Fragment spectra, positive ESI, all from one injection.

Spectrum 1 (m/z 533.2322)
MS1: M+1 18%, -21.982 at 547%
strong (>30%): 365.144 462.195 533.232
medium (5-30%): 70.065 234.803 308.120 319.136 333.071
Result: C22H34N6NaO8+; most likely C22H34N6O8 as [M+Na]+. No structure assigned. Class: Polypeptides. (p = 0.96). It comes off at 10.0 min. CE 50.
Possible structures for C22H34N6O8 [M+Na]+ (probability): CC(NC(=O)C1CCCN1C(=O)CNC(=O)C1CC(O)CN1C(=O)C1CCCN1C(=O)CN)C(=O)O: 10%; not listed: 90%
Peak formulas, by exact mass: 70.065: C4H8N+; 308.120: C9H18N5O7+; 333.071: C15H13N2O7+; 365.144: C14H22N4NaO6+ loss of C8H12N2O2; 462.195: C19H29N5NaO7+ loss of C3H5NO; 533.232: C22H34N6NaO8+ precursor

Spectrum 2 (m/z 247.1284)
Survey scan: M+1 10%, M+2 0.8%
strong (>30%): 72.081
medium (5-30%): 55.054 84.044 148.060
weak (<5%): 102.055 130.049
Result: Neutral formula C10H18N2O5 ([M+H]+); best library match Val-Glu, SMILES CC(C)C(N)C(=O)NC(CCC(=O)O)C(=O)O. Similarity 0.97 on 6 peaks. It comes off at 10.1 min. CE 50.
Peak formulas, by exact mass: 55.054: C4H7+ loss of C6H12N2O5; 72.081: C4H10N+ valine immonium; 84.044: C4H6NO+ loss of C6H13NO4; 102.055: C4H8NO2+ loss of C6H11NO3; 130.049: C5H8NO3+ loss of C5H11NO2; 148.060: C5H10NO4+ loss of C5H9NO

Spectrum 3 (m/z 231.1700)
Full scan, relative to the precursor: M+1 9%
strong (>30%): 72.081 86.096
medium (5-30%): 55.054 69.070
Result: C11H23N2O3+; most likely C11H22N2O3 as [M+H]+. No structure assigned. Class: Carboxylic acids and derivatives. (p = 0.97). It comes off at 10.1 min. CE 50.
Peak formulas, by exact mass: 55.054: C4H7+ loss of C7H16N2O3; 69.070: C5H9+ loss of C6H14N2O3; 72.081: C4H10N+ loss of C7H13NO3; 86.096: C5H12N+ loss of C6H11NO3

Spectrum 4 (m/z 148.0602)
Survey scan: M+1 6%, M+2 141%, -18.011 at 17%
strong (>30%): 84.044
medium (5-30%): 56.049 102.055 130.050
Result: Putatively glutamic acid (C5H9NO4, [M+H]+): NC(CCC(=O)O)C(=O)O. It comes off at 10.1 min. CE 50.
Peak formulas, by exact mass: 56.049: C3H6N+ loss of C2H4O4; 84.044: C4H6NO+ loss of CH2O2 + H2O; 102.055: C4H8NO2+ loss of CH2O2; 130.050: C5H8NO3+ loss of H2O

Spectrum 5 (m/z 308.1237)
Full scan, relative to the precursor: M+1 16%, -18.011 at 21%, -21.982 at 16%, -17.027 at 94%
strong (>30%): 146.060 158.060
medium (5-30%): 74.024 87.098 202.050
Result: Ion formula C14H18N3O5+; adduct and structure open. (p = 0.93). It comes off at 10.1 min. CE 50.
Peak formulas, by exact mass: 74.024: C2H4NO2+; 146.060: C9H8NO+ loss of C5H10N2O4; 158.060: C10H8NO+ loss of C4H10N2O4; 202.050: C11H8NO3+ loss of C3H10N2O2

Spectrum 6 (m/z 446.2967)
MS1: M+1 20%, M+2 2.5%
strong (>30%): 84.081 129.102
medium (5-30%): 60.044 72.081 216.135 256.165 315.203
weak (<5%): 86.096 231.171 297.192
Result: C20H40N5O6+; most likely C20H39N5O6 as [M+H]+. No structure assigned. (p = 0.99). It comes off at 10.1 min. CE 50.
Peak formulas, by exact mass: 60.044: C2H6NO+; 72.081: C4H10N+; 84.081: C5H10N+; 129.102: C6H13N2O+; 216.135: C9H18N3O3+; 256.165: C12H22N3O3+ loss of C8H18N2O3; 297.192: C14H25N4O3+ loss of C6H15NO3; 315.203: C14H27N4O4+ loss of C6H13NO2

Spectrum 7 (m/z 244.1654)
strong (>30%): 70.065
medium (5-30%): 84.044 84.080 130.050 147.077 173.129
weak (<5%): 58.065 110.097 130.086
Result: Ion formula C11H22N3O3+; adduct and structure open. Class: Carboxylic acids and derivatives. Possibly formed in the source. (p = 1.00). It comes off at 10.1 min. CE 50.
Peak formulas, by exact mass: 70.065: C4H8N+ loss of C7H14N2O3; 84.044: C4H6NO+ loss of C7H16N2O2; 84.080: C5H10N+ loss of C6H12N2O3; 130.050: C5H8NO3+ loss of C6H14N2; 147.077: C5H11N2O3+ loss of C6H11N; 173.129: C8H17N2O2+ loss of C3H5NO

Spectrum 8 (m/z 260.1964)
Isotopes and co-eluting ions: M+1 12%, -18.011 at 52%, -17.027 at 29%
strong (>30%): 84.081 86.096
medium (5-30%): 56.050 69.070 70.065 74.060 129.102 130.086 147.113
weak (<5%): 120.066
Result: C12H26N3O3+; most likely C12H25N3O3 as [M+H]+. No structure assigned. Class: Carboxylic acids and derivatives. (p = 0.97). It comes off at 10.2 min. CE 50.
Peak formulas, by exact mass: 56.050: C3H6N+; 69.070: C5H9+ loss of C7H17N3O3; 70.065: C4H8N+ loss of C8H18N2O3; 74.060: C3H8NO+ loss of C9H18N2O2; 84.081: C5H10N+ loss of C7H16N2O3; 86.096: C5H12N+ loss of C7H14N2O3; 120.066: C4H10NO3+ loss of C8H16N2; 129.102: C6H13N2O+ loss of C6H13NO2; 130.086: C6H12NO2+ loss of C6H14N2O; 147.113: C6H15N2O2+ loss of C6H11NO

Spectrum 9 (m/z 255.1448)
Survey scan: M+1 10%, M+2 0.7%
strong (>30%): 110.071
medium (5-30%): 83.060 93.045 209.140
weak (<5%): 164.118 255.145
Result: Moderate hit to histidyl-dl-valine, CC(C)C(NC(=O)C(N)Cc1cnc[nH]1)C(=O)O; C11H18N4O3 as [M+H]+. The formula is firmer than the structure. Class: Organic acids and derivatives / Carboxylic acids and derivatives. It comes off at 10.2 min. CE 50.
Peak formulas, by exact mass: 83.060: C4H7N2+ loss of C7H12N2O3; 93.045: C5H5N2+ loss of C6H14N2O3; 110.071: C5H8N3+ loss of C6H11NO3; 164.118: C9H14N3+ loss of C2H5NO3; 209.140: C10H17N4O+ loss of CH2O2; 255.145: C11H19N4O3+ precursor

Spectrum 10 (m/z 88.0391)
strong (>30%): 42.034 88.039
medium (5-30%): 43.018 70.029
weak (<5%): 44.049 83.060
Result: Ion formula C3H6NO2+; adduct and structure open. Class: Carboxylic acids and derivatives. (p = 1.00). It comes off at 10.2 min. CE 50.
Peak formulas, by exact mass: 42.034: C2H4N+ loss of CH2O2; 43.018: C2H3O+ loss of CH3NO; 70.029: C3H4NO+ loss of H2O; 88.039: C3H6NO2+ precursor

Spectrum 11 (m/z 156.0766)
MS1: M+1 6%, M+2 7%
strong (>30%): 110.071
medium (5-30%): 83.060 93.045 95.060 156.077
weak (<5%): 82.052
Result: Level 2: histidine | C6H9N3O2 | [M+H]+ | NC(Cc1cnc[nH]1)C(=O)O. Compound class: Organic acids and derivatives > Carboxylic acids and derivatives. It comes off at 10.2 min. CE 50.
Peak formulas, by exact mass: 83.060: C4H7N2+ loss of C2H3NO2; 93.045: C5H5N2+ loss of CH5NO2; 95.060: C5H7N2+ loss of CH3NO2; 110.071: C5H8N3+ histidine immonium; 156.077: C6H10N3O2+ precursor

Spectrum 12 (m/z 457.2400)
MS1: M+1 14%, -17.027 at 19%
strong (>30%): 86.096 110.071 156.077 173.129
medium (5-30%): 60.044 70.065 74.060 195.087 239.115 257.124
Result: C19H33N6O7+; most likely C19H32N6O7 as [M+H]+. No structure assigned. Class: Polypeptides. (p = 1.00). It comes off at 10.2 min. CE 50.
Possible structures for C19H32N6O7 [M+H]+ (probability): CC(C)CC(NC(=O)C(N)CO)C(=O)NC(C(=O)NC(Cc1cnc[nH]1)C(=O)O)C(C)O (in silico): 7%; CCC(C)C(NC(=O)C(N)CO)C(=O)NC(C(=O)NC(Cc1cnc[nH]1)C(=O)O)C(C)O (in silico): 6%; not listed: 87%
Peak formulas, by exact mass: 60.044: C2H6NO+; 70.065: C4H8N+; 74.060: C3H8NO+; 86.096: C5H12N+; 110.071: C5H8N3+; 156.077: C6H10N3O2+; 173.129: C8H17N2O2+; 195.087: C8H11N4O2+; 257.124: C10H17N4O4+

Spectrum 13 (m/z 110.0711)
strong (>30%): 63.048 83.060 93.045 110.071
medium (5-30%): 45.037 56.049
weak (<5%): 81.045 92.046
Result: Ion formula C5H8N3+; adduct and structure open. Possibly formed in the source. (p = 1.00). It comes off at 10.2 min. CE 50.
Peak formulas, by exact mass: 56.049: C3H6N+ loss of C2H2N2; 81.045: C4H5N2+ loss of CH3N; 83.060: C4H7N2+ loss of HCN; 93.045: C5H5N2+ loss of NH3; 110.071: C5H8N3+ precursor

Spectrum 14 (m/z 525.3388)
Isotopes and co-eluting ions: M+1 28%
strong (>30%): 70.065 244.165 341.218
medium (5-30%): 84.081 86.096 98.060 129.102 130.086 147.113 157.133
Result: C25H45N6O6+; most likely C25H44N6O6 as [M+H]+. No structure assigned. Class: Polypeptides. (p = 1.00). It comes off at 10.2 min. CE 50.
Possible structures for C25H44N6O6 [M+H]+ (probability): CCC(C)C(NC(=O)C(C)N)C(=O)N1CCCC1C(=O)N1CCCC1C(=O)NC(CCCCN)C(=O)O (in silico): 15%; CC(C)CC(NC(=O)C(C)N)C(=O)N1CCCC1C(=O)N1CCCC1C(=O)NC(CCCCN)C(=O)O (in silico): 9%; not listed: 76%
Peak formulas, by exact mass: 70.065: C4H8N+; 84.081: C5H10N+; 86.096: C5H12N+; 98.060: C5H8NO+; 129.102: C6H13N2O+; 130.086: C6H12NO2+; 147.113: C6H15N2O2+; 157.133: C8H17N2O+; 244.165: C11H22N3O3+; 341.218: C16H29N4O4+ loss of C9H16N2O2

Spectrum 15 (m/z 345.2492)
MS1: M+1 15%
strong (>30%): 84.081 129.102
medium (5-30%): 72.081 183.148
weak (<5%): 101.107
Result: C16H33N4O4+; most likely C16H32N4O4 as [M+H]+. No structure assigned. Class: Polypeptides. (p = 0.99). It comes off at 10.2 min. CE 50.
Possible structures for C16H32N4O4 [M+H]+ (probability): Lys-Val-Val, CC(C)C(NC(=O)C(NC(=O)C(N)CCCCN)C(C)C)C(=O)O: 30%; Val-Lys-Val, CC(C)C(N)C(=O)NC(CCCCN)C(=O)NC(C(=O)O)C(C)C: 4%; not listed: 66%
Peak formulas, by exact mass: 72.081: C4H10N+; 84.081: C5H10N+; 129.102: C6H13N2O+; 183.148: C10H19N2O+ loss of C6H14N2O3

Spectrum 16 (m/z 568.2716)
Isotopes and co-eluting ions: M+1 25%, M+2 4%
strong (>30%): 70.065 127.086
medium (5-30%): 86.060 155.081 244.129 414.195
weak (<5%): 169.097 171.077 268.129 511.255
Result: C24H38N7O9+; most likely C24H37N7O9 as [M+H]+. No structure assigned. Class: Polypeptides. (p = 1.00). It comes off at 10.3 min. CE 50.
Possible structures for C24H37N7O9 [M+H]+ (probability): CC(NC(=O)C1CCCN1C(=O)CNC(=O)C1CC(O)CN1C(=O)C1CCCN1C(=O)CN)C(=O)NCC(=O)O (in silico): 18%; not listed: 82%
Peak formulas, by exact mass: 70.065: C4H8N+; 86.060: C4H8NO+; 127.086: C6H11N2O+; 155.081: C7H11N2O2+; 171.077: C7H11N2O3+; 244.129: C10H18N3O4+; 268.129: C12H18N3O4+; 414.195: C12H28N7O9+ loss of C12H10

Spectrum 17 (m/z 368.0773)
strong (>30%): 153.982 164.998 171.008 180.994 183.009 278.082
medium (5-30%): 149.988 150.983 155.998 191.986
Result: No confident match or formula. It comes off at 10.3 min. CE 50.

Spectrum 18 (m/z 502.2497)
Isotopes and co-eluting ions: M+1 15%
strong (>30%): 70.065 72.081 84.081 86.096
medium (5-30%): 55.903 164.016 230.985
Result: Ion formula C21H36N5O9+; adduct and structure open. (p = 0.99). It comes off at 10.3 min. CE 50.
Peak formulas, by exact mass: 70.065: C4H8N+; 72.081: C4H10N+; 84.081: C5H10N+; 86.096: C5H12N+

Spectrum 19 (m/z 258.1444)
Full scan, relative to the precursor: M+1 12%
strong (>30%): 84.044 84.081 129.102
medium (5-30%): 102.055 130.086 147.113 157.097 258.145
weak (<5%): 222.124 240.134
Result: Level 3: related to the [M+H]+ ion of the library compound, NC(CCCCNC(=O)CCC(N)C(=O)O)C(=O)O, with -H2O (-18.0106 Da). Ion formula C11H20N3O4+. The link is tentative. It comes off at 10.3 min. CE 50.
Peak formulas, by exact mass: 84.044: C4H6NO+ loss of C7H14N2O3; 84.081: C5H10N+ loss of C6H10N2O4; 102.055: C4H8NO2+ loss of C7H12N2O2; 129.102: C6H13N2O+ loss of C5H7NO3; 130.086: C6H12NO2+ loss of C5H8N2O2; 147.113: C6H15N2O2+ loss of C5H5NO2; 240.134: C11H18N3O3+ loss of H2O; 258.145: C11H20N3O4+ precursor

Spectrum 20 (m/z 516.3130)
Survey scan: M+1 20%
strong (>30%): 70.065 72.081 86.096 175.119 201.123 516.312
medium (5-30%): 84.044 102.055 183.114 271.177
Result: C22H42N7O7+; most likely C22H41N7O7 as [M+H]+. No structure assigned. Class: Polypeptides. (p = 0.99). It comes off at 10.3 min. CE 50.
Possible structures for C22H41N7O7 [M+H]+ (probability): CCC(C)C(NC(=O)C(NC(=O)C(N)CCC(=O)O)C(C)C)C(=O)NC(CCCNC(=N)N)C(=O)O (in silico): 13%; not listed: 87%
Peak formulas, by exact mass: 70.065: C4H8N+; 72.081: C4H10N+; 84.044: C4H6NO+; 86.096: C5H12N+; 102.055: C4H8NO2+; 175.119: C6H15N4O2+; 201.123: C9H17N2O3+; 271.177: C12H23N4O3+; 516.312: C22H42N7O7+ precursor

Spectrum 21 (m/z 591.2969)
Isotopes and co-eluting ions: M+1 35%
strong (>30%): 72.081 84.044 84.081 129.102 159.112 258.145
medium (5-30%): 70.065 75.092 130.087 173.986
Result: Ion formula C24H43N6O11+; adduct and structure open. Class: Carboxylic acids and derivatives. (p = 0.96). It comes off at 10.3 min. CE 50.
Peak formulas, by exact mass: 70.065: C4H8N+; 72.081: C4H10N+; 75.092: C3H11N2+; 84.044: C4H6NO+; 84.081: C5H10N+; 129.102: C6H13N2O+; 130.087: C6H12NO2+; 159.112: C7H15N2O2+; 258.145: C11H20N3O4+

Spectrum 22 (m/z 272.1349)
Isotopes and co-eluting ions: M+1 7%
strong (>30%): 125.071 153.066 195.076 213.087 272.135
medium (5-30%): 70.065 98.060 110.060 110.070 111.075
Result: C10H18N5O4+; most likely C10H17N5O4 as [M+H]+. No structure assigned. (p = 0.98). It comes off at 10.3 min. CE 50.
Possible structures for C10H17N5O4 [M+H]+ (probability): cyclo(L-arginyl-aspartyl), N=C(N)NCCCC1NC(=O)C(CC(=O)O)NC1=O: 39%; not listed: 61%
Peak formulas, by exact mass: 70.065: C4H8N+; 98.060: C5H8NO+ loss of C5H10N4O3; 110.060: C6H8NO+ loss of C4H10N4O3; 125.071: C6H9N2O+ loss of C4H9N3O3; 153.066: C7H9N2O2+ loss of C3H9N3O2; 195.076: C9H11N2O3+ loss of CH7N3O; 213.087: C9H13N2O4+ loss of CH5N3; 272.135: C10H18N5O4+ precursor

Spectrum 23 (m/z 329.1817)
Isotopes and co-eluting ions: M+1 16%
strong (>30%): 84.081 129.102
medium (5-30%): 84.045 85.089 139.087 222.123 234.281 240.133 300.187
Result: Ion formula C14H25N4O5+; adduct and structure open. (p = 0.96). It comes off at 10.3 min. CE 50.
Peak formulas, by exact mass: 84.045: C4H6NO+; 84.081: C5H10N+; 129.102: C6H13N2O+; 139.087: C7H11N2O+ loss of C7H14N2O4; 222.123: C11H16N3O2+ loss of C3H9NO3

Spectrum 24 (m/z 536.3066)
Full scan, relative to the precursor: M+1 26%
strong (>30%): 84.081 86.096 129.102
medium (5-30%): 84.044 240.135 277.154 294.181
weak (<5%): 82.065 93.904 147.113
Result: C26H42N5O7+; most likely C26H41N5O7 as [M+H]+. No structure assigned. (p = 0.99). It comes off at 10.4 min. CE 50.
Possible structures for C26H41N5O7 [M+H]+ (probability): CCC(C)C(N)C(=O)NC(CCC(=O)O)C(=O)NC(CCCCN)C(=O)NC(Cc1ccccc1)C(=O)O (in silico): 20%; not listed: 80%
Peak formulas, by exact mass: 82.065: C5H8N+; 84.044: C4H6NO+; 84.081: C5H10N+; 86.096: C5H12N+; 129.102: C6H13N2O+; 240.135: C11H18N3O3+; 277.154: C15H21N2O3+; 294.181: C15H24N3O3+

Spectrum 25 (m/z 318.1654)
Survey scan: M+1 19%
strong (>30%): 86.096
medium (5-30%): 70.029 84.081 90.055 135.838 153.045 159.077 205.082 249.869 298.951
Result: C13H24N3O6+; most likely C13H23N3O6 as [M+H]+. No structure assigned. Class: Carboxylic acids and derivatives. (p = 0.98). It comes off at 10.4 min. CE 50.
Possible structures for C13H23N3O6 [M+H]+ (probability): Leu-Asp-Ala, CC(C)CC(N)C(=O)NC(CC(=O)O)C(=O)NC(C)C(=O)O: 13%; Ile-Asp-Ala, CCC(C)C(N)C(=O)NC(CC(=O)O)C(=O)NC(C)C(=O)O: 8%; not listed: 79%
Peak formulas, by exact mass: 70.029: C3H4NO+; 84.081: C5H10N+; 86.096: C5H12N+; 90.055: C3H8NO2+; 159.077: C6H11N2O3+ loss of C7H13NO3; 205.082: C7H13N2O5+ loss of C6H11NO

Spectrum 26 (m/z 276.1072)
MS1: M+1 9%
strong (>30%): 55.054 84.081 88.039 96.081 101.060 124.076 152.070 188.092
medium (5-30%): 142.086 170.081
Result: C11H18NO7+; most likely C11H17NO7 as [M+H]+. No structure assigned. Class: Carboxylic acids and derivatives. (p = 0.96). It comes off at 10.4 min. CE 50.
Peak formulas, by exact mass: 55.054: C4H7+; 84.081: C5H10N+ loss of C6H8O7; 88.039: C3H6NO2+ loss of C8H12O5; 96.081: C6H10N+ loss of C5H8O7; 101.060: C5H9O2+ loss of C6H9NO5; 124.076: C7H10NO+ loss of C4H8O6; 142.086: C7H12NO2+ loss of C4H6O5; 152.070: C8H10NO2+ loss of C3H8O5; 170.081: C8H12NO3+ loss of C3H6O4; 188.092: C8H14NO4+ loss of C3H4O3

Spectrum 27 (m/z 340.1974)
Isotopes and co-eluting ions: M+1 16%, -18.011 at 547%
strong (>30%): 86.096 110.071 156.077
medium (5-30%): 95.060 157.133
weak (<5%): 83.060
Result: C15H26N5O4+; most likely C15H25N5O4 as [M+H]+. No structure assigned. Class: Polypeptides. (p = 1.00). It comes off at 10.4 min. CE 50.
Possible structures for C15H25N5O4 [M+H]+ (probability): CCC(C)C(NC(=O)C(C)N)C(=O)NC(Cc1cnc[nH]1)C(=O)O: 46%; CC(C)CC(NC(=O)C(C)N)C(=O)NC(Cc1cnc[nH]1)C(=O)O: 5%; not listed: 49%
Peak formulas, by exact mass: 83.060: C4H7N2+; 86.096: C5H12N+; 95.060: C5H7N2+; 110.071: C5H8N3+; 156.077: C6H10N3O2+ loss of C9H16N2O2; 157.133: C8H17N2O+ loss of C7H9N3O3

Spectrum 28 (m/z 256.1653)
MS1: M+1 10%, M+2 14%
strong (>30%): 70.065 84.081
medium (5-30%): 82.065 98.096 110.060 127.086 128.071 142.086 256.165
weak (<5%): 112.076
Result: Tentative composition C12H22N3O3+. (p = 0.76). It comes off at 10.4 min. CE 50.
Peak formulas, by exact mass: 70.065: C4H8N+ loss of C8H14N2O3; 82.065: C5H8N+ loss of C7H14N2O3; 84.081: C5H10N+ loss of C7H12N2O3; 98.096: C6H12N+ loss of C6H10N2O3; 110.060: C6H8NO+ loss of C6H14N2O2; 112.076: C6H10NO+ loss of C6H12N2O2; 127.086: C6H11N2O+ loss of C6H11NO2; 128.071: C6H10NO2+ loss of C6H12N2O; 142.086: C7H12NO2+ loss of C5H10N2O; 256.165: C12H22N3O3+ precursor

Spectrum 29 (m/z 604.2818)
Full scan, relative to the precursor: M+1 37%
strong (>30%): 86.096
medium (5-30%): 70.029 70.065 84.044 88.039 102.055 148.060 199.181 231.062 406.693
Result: C25H42N5O12+; most likely C25H41N5O12 as [M+H]+. No structure assigned. Class: Polypeptides. (p = 0.97). It comes off at 10.4 min. CE 50.
Peak formulas, by exact mass: 70.029: C3H4NO+; 70.065: C4H8N+; 84.044: C4H6NO+; 86.096: C5H12N+; 88.039: C3H6NO2+; 102.055: C4H8NO2+; 148.060: C5H10NO4+; 199.181: C11H23N2O+

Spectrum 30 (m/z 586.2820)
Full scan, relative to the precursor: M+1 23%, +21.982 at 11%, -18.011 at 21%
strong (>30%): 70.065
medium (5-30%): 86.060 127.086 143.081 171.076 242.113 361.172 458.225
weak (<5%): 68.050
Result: C24H40N7O10+; most likely C24H39N7O10 as [M+H]+. No structure assigned. Class: Polypeptides. (p = 0.97). It comes off at 10.4 min. CE 50.
Peak formulas, by exact mass: 70.065: C4H8N+; 86.060: C4H8NO+; 127.086: C6H11N2O+; 143.081: C6H11N2O2+; 171.076: C7H11N2O3+; 242.113: C10H16N3O4+; 458.225: C19H32N5O8+ loss of C5H8N2O2

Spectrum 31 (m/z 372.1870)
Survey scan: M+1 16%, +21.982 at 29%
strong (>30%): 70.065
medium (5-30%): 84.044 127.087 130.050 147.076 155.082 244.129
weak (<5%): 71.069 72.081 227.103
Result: C15H26N5O6+; most likely C15H25N5O6 as [M+H]+. No structure assigned. (p = 1.00). It comes off at 10.5 min. CE 50.
Possible structures for C15H25N5O6 [M+H]+ (probability): CC(N)C(=O)NCC(=O)N1CCCC1C(=O)NC(CCC(N)=O)C(=O)O (in silico): 20%; not listed: 80%
Peak formulas, by exact mass: 70.065: C4H8N+; 84.044: C4H6NO+; 127.087: C6H11N2O+; 130.050: C5H8NO3+; 147.076: C5H11N2O3+; 155.082: C7H11N2O2+; 244.129: C10H18N3O4+ loss of C5H8N2O2

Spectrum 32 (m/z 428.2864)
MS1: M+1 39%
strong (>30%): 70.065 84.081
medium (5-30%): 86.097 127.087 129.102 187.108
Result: C20H38N5O5+; most likely C20H37N5O5 as [M+H]+. No structure assigned. Class: Polypeptides. (p = 0.99). It comes off at 10.5 min. CE 50.
Peak formulas, by exact mass: 70.065: C4H8N+; 84.081: C5H10N+; 86.097: C5H12N+; 127.087: C6H11N2O+; 129.102: C6H13N2O+; 187.108: C8H15N2O3+

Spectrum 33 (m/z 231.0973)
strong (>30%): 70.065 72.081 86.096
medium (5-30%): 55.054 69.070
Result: C9H15N2O5+; most likely C9H14N2O5 as [M+H]+. No structure assigned. (p = 0.90). It comes off at 10.5 min. CE 50.
Possible structures for C9H14N2O5 [M+H]+ (probability): H-Pro-Asp-OH, O=C(O)CC(NC(=O)C1CCCN1)C(=O)O: 25%; Aspartyl-proline, NC(CC(=O)O)C(=O)N1CCCC1C(=O)O: 8%; not listed: 67%
Peak formulas, by exact mass: 55.054: C4H7+ loss of C5H8N2O5; 69.070: C5H9+ loss of C4H6N2O5; 70.065: C4H8N+ loss of C5H7NO5; 72.081: C4H10N+ loss of C5H5NO5; 86.096: C5H12N+ loss of C4H3NO5

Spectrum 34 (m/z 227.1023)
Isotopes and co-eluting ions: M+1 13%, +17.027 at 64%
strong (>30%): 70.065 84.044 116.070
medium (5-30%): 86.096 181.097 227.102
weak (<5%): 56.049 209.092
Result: Level 2: PyroGlu-Pro | C10H14N2O4 | [M+H]+ | O=C1CCC(C(=O)N2CCCC2C(=O)O)N1. Compound class: Organic acids and derivatives / Carboxylic acids and derivatives. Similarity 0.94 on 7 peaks. It comes off at 10.5 min. CE 50.
Peak formulas, by exact mass: 56.049: C3H6N+ loss of C7H9NO4; 70.065: C4H8N+ pyrrolinium (proline/pyrrolidine immonium); 84.044: C4H6NO+ loss of C6H9NO3; 116.070: C5H10NO2+ loss of C5H5NO2; 181.097: C9H13N2O2+ loss of CH2O2; 209.092: C10H13N2O3+ loss of H2O; 227.102: C10H15N2O4+ precursor

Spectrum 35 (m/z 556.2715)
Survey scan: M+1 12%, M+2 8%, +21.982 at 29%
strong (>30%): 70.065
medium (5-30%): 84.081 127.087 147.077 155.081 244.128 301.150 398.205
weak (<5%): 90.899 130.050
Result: C23H38N7O9+; most likely C23H37N7O9 as [M+H]+. No structure assigned. Class: Polypeptides. (p = 0.99). It comes off at 10.5 min. CE 50.
Possible structures for C23H37N7O9 [M+H]+ (probability): CC(O)C(NC(=O)CN)C(=O)N1CCCC1C(=O)NCC(=O)N1CCCC1C(=O)NC(CCC(N)=O)C(=O)O: 11%; not listed: 89%
Peak formulas, by exact mass: 70.065: C4H8N+; 84.081: C5H10N+; 127.087: C6H11N2O+; 130.050: C5H8NO3+; 147.077: C5H11N2O3+; 155.081: C7H11N2O2+; 244.128: C10H18N3O4+

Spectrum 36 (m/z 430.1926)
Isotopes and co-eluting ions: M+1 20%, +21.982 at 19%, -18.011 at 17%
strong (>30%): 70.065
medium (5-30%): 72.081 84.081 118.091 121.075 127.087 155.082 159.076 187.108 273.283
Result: C17H28N5O8+; most likely C17H27N5O8 as [M+H]+. No structure assigned. Class: Polypeptides. (p = 0.94). It comes off at 10.5 min. CE 50.
Peak formulas, by exact mass: 70.065: C4H8N+; 72.081: C4H10N+; 84.081: C5H10N+; 121.075: C7H9N2+; 127.087: C6H11N2O+; 155.082: C7H11N2O2+; 159.076: C6H11N2O3+; 187.108: C8H15N2O3+

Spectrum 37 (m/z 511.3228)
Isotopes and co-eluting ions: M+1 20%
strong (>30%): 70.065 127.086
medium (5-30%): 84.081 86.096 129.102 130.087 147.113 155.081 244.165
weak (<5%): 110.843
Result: C24H43N6O6+; most likely C24H42N6O6 as [M+H]+. No structure assigned. Class: Polypeptides. (p = 0.99). It comes off at 10.6 min. CE 50.
Possible structures for C24H42N6O6 [M+H]+ (probability): CC(C)CC(NC(=O)C1CCCN1C(=O)CN)C(=O)N1CCCC1C(=O)NC(CCCCN)C(=O)O (in silico): 13%; CCC(C)C(NC(=O)C1CCCN1C(=O)CN)C(=O)N1CCCC1C(=O)NC(CCCCN)C(=O)O (in silico): 5%; not listed: 82%
Peak formulas, by exact mass: 70.065: C4H8N+; 84.081: C5H10N+; 86.096: C5H12N+; 127.086: C6H11N2O+; 129.102: C6H13N2O+; 130.087: C6H12NO2+; 147.113: C6H15N2O2+; 155.081: C7H11N2O2+; 244.165: C11H22N3O3+

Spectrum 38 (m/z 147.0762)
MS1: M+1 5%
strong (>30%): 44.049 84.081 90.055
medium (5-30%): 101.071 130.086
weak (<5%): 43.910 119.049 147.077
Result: Ion formula C5H11N2O3+; adduct and structure open. Class: Carboxylic acids and derivatives. (p = 1.00). It comes off at 10.6 min. CE 50.
Peak formulas, by exact mass: 44.049: C2H6N+ loss of C3H5NO3; 90.055: C3H8NO2+ loss of C2H3NO; 101.071: C4H9N2O+ loss of CH2O2; 147.077: C5H11N2O3+ precursor

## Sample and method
MS platform: Thermo Orbitrap Exploris 240
Sample: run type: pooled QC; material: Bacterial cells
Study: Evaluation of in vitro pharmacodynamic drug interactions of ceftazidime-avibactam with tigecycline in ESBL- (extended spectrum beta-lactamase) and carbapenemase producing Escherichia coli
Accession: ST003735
